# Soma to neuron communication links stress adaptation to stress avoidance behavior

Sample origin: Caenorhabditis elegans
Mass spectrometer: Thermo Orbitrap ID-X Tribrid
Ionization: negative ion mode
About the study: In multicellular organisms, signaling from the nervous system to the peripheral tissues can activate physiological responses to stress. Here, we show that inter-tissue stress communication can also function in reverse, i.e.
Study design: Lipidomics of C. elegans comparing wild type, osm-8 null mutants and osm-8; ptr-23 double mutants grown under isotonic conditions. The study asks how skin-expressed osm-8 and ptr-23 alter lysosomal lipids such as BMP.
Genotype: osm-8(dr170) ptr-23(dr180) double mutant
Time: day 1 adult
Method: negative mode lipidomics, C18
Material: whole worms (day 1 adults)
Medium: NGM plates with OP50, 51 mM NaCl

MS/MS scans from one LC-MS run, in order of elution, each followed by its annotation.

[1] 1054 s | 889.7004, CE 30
122.9855,2.4 / 122.9952,1.4 / 168.0430,43.3 C4H11NO4P- / 281.2492,1.4 / 295.2650,4.3 C19H35O2- / 296.2698,2.2 / 311.2979,3.7 / 312.2968,1.8
430.9962,1.5 / 456.8108,1.3 / 524.7379,1.4 / 588.9509,1.5 / 815.4611,1.9 / 815.5162,1.7 / 815.6638,100.0 C46H92N2O7P- (C3H6O2 lost) / 816.6694,21.1
Interpretation: [M+CH3COO]- of SM 42:1;O3, C47H95N2O7P. Confidence 0.96.

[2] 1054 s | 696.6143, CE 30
223.2079,1.3 / 254.2486,4.0 C16H32NO- / 266.2501,1.1 / 284.2595,2.2 / 323.3315,4.4 C22H43O- / 351.3274,1.9 / 368.3554,2.7 / 369.3384,3.2
394.3693,8.6 C25H48NO2- / 410.3642,3.1 / 412.3812,1.3 / 588.5731,5.1 C39H74NO2- / 618.5808,3.1 / 636.5941,100.0 C40H78NO4- (C2H4O2 lost) / 637.5972,18.0
Interpretation: Composition C42H82NO6-; not identified further. Confidence 1.00.

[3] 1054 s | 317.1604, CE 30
57.0348,22.8 C3H5O- / 59.0139,100.0 C2H3O2- / 83.8924,12.0 / 87.0089,22.4 C3H3O3- / 97.0659,15.3 C6H9O- / 99.0455,37.5 C5H7O2- / 113.0608,19.3 C6H9O2- / 172.9583,12.6
235.9747,19.3 / 317.1602,27.5 precursor
Interpretation: Composition C15H25O7-; not identified further. Confidence 0.92.

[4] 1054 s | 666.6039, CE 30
172.1013,3.2 / 223.2076,12.7 C15H27O- / 249.2225,11.4 C17H29O- / 255.2331,25.0 C16H31O2- / 283.2661,18.5 / 321.3160,6.7 C22H41O- / 338.3438,10.9 C22H44NO- / 339.3264,4.4 C22H43O2-
364.3593,30.6 C24H46NO- / 380.3560,6.2 / 574.5530,4.3 / 576.5668,9.1 / 606.5829,100.0 C39H76NO3- (C2H4O2 lost) / 607.5864,18.5
Interpretation: Composition C41H80NO5-; not identified further. Confidence 0.99.

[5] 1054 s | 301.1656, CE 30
59.0138,100.0 C2H3O2- / 87.0086,26.9 C3H3O3- / 238.2209,21.2 / 301.1654,35.2 precursor
Interpretation: Composition C15H25O6-; not identified further. Confidence 0.91.

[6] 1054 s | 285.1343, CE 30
59.0139,100.0 C2H3O2- / 87.0089,55.5 C3H3O3- / 121.0302,41.8 C7H5O2- / 266.9695,28.3
Interpretation: Composition C14H21O6-; not identified further. Confidence 0.91.

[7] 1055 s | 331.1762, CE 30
59.0138,100.0 C2H3O2- / 87.0091,12.5 C3H3O3- / 132.0397,7.9 / 155.0706,7.8 C8H11O3- / 271.1205,17.6 / 331.1790,21.3 precursor
Interpretation: Composition C16H27O7-; not identified further. Confidence 0.98.

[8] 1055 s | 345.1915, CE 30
57.0347,18.0 C3H5O- / 59.0137,100.0 C2H3O2- / 87.0091,39.6 C3H3O3- / 113.0611,17.2 C6H9O2- / 128.8939,14.8
Interpretation: Composition C17H29O7-; not identified further. Confidence 0.98.

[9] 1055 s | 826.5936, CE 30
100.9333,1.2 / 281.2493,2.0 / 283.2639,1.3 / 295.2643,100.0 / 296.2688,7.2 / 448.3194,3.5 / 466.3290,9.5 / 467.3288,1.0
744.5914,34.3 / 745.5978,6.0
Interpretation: Not annotated.

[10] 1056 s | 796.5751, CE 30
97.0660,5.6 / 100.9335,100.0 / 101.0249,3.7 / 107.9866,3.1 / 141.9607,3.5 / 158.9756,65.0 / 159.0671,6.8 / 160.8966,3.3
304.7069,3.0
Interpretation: No confident match or formula.

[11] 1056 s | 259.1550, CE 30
59.0139,71.4 C2H3O2- / 73.0297,19.4 C3H5O2- / 87.0087,100.0 C3H3O3- / 115.9496,20.3 / 143.0715,22.0 C7H11O3- / 224.2679,17.4 / 238.0455,18.1 / 259.1555,61.9 precursor
Interpretation: Composition C13H23O5-; not identified further. Confidence 1.00.

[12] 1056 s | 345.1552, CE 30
59.0138,100.0 C2H3O2- / 87.0087,51.0 C3H3O3- / 97.0667,32.7 C6H9O- / 234.2841,18.3
Interpretation: Composition C16H25O8-; not identified further. Confidence 0.97.

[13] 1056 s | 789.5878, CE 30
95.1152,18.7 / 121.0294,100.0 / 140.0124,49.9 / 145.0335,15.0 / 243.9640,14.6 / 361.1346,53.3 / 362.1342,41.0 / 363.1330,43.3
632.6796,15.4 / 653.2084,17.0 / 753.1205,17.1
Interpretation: Unassigned.

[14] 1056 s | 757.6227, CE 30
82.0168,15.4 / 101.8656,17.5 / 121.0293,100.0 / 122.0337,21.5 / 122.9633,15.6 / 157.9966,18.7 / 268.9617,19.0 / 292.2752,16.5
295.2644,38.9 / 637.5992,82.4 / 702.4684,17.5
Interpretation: Unknown.

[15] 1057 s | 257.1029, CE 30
57.0346,38.1 C3H5O- / 59.0138,60.0 C2H3O2- / 87.0092,48.7 C3H3O3- / 87.9556,31.2 / 136.1673,33.9 / 153.0923,76.1 C9H13O2- / 257.1036,100.0 precursor
Interpretation: Composition C12H17O6-; not identified further. Confidence 0.99.

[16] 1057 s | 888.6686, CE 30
168.0433,13.0 C4H11NO4P- / 267.2333,20.6 C17H31O2- / 281.2491,5.3 C18H33O2- / 283.2654,9.2 / 295.2644,100.0 C19H35O2- / 296.2694,6.8 / 311.2956,80.8 C20H39O2- / 325.3119,4.6 C21H41O2-
339.3281,15.8 / 424.9211,3.7 / 520.3530,5.2 / 532.6924,3.4 / 744.5934,6.1 C42H83NO7P- / 814.6324,46.1 C46H89NO8P- (C3H6O2 lost) / 815.6611,35.6 / 852.9692,4.3
Interpretation: Fragments are those of a phosphatidylcholine. Mass fits PC 19:1_20:0, C47H92NO8P, as [M+CH3COO]-.

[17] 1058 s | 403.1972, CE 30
57.0348,33.5 C3H5O- / 59.0139,100.0 C2H3O2- / 77.8941,28.5 / 97.0663,35.7 C6H9O- / 99.0442,29.8 C5H7O2- / 113.0615,32.1 C6H9O2- / 140.8776,29.5 / 147.0213,33.5
325.8687,26.7
Interpretation: Composition C19H31O9-; not identified further. Confidence 1.00.

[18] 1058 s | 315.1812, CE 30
59.0138,100.0 C2H3O2- / 87.0086,39.8 C3H3O3- / 97.0664,19.9 C6H9O- / 315.1836,29.4 precursor
Interpretation: Composition C16H27O6-; not identified further. Confidence 0.99.

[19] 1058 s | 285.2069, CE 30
59.0139,100.0 C2H3O2- / 113.0602,27.1 C6H9O2- / 121.0290,33.8 C7H5O2- / 285.2080,61.5 precursor
Interpretation: Composition C16H29O4-; not identified further. Confidence 0.97.

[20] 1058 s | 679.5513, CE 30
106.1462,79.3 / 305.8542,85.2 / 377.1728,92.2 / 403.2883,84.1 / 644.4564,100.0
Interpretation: Unassigned.

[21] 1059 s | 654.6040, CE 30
225.2224,3.2 / 286.2766,1.7 / 307.3013,4.0 C21H39O- / 321.3186,1.1 / 325.3123,3.6 / 339.3278,1.0 / 350.3425,17.6 C23H44NO- / 351.3462,1.7
364.3590,4.8 C24H46NO- / 366.3384,2.9 / 546.5599,6.1 / 562.5564,6.6 C37H72NO2- (C3H8O3 lost) / 563.5662,1.1 / 576.5836,1.0 / 594.5834,100.0 C38H76NO3- (C2H4O2 lost) / 595.5856,11.2
Interpretation: C40H80NO5-; most likely C38H77NO3 as [M+CH3COO]-. No structure assigned. Confidence 0.96.

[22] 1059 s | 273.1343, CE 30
59.0140,91.4 C2H3O2- / 75.8841,20.2 / 87.0089,39.4 C3H3O3- / 137.9953,18.9 / 145.0502,20.1 C6H9O4- / 168.0554,20.8 / 179.9788,21.6 / 213.0769,78.9 C10H13O5- (C3H8O lost)
273.1349,100.0 precursor
Interpretation: Composition C13H21O6-; not identified further. Confidence 0.99.

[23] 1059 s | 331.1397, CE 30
59.0138,100.0 C2H3O2- / 87.0085,16.0 C3H3O3- / 111.9195,7.3 / 119.8574,7.4 / 186.9342,8.4 / 240.3044,8.4 / 271.1188,13.5 C13H19O6- (C2H4O2 lost)
Interpretation: Composition C15H23O8-; not identified further. Confidence 0.99.

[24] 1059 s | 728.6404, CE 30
241.2181,2.2 / 253.2172,3.2 / 255.2331,4.1 C16H31O2- / 256.2372,2.1 / 270.2439,1.5 / 279.2336,1.4 / 281.2485,7.3 C18H33O2- / 283.2648,2.6
284.2670,2.4 / 337.3457,3.3 / 365.3405,1.3 / 382.3704,2.6 / 383.3530,15.9 C24H47O3- / 426.3953,8.0 C26H52NO3- / 438.3949,6.8 C27H52NO3- / 650.6031,1.8
668.6202,100.0 C41H82NO5- (C2H4O2 lost) / 669.6238,15.5
Interpretation: C43H86NO7-; most likely C41H83NO5 as [M+CH3COO]-. No structure assigned. Likely class: Sphingolipids. Confidence 0.99.

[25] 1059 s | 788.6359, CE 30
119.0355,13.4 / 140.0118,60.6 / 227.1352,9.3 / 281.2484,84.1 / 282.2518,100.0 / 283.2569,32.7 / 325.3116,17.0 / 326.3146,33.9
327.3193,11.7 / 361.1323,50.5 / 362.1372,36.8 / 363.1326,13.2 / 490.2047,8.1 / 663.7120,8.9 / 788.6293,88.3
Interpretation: No annotation.

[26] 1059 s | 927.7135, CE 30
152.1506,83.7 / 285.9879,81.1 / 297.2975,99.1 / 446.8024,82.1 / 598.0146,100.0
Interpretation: Not annotated.

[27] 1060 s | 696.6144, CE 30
100.9335,4.7 / 140.8532,4.0 / 158.9761,4.6 / 232.1875,4.3 / 242.9231,4.5 / 394.3704,7.9 / 410.3650,6.0 C25H48NO3- / 636.5948,100.0 C40H78NO4- (C2H4O2 lost)
637.6000,24.2
Interpretation: Composition C42H82NO6-; not identified further. Confidence 1.00.

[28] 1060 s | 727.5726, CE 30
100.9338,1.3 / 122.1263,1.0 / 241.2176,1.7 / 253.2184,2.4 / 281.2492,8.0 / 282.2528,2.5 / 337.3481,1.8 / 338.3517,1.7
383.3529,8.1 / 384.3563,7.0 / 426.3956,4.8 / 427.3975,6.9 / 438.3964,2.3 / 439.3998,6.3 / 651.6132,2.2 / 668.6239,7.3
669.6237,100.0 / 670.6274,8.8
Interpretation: Unknown.

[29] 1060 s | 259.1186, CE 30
59.0138,74.3 C2H3O2- / 75.0789,17.6 / 87.0089,84.0 C3H3O3- / 111.0817,33.7 C7H11O- / 259.1193,100.0 precursor
Interpretation: Composition C12H19O6-; not identified further. Confidence 0.96.
Possible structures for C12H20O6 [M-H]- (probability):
- 0.09 8-[(2S,4S)-2,4-dihydroxy-3-oxooxolan-2-yl]octanoic acid, O=C(O)CCCCCCCC1(O)OCC(O)C1=O
- 0.08 CC(=O)OCCCC(O)CC1CC(O)CC(=O)O1
- 0.83 other
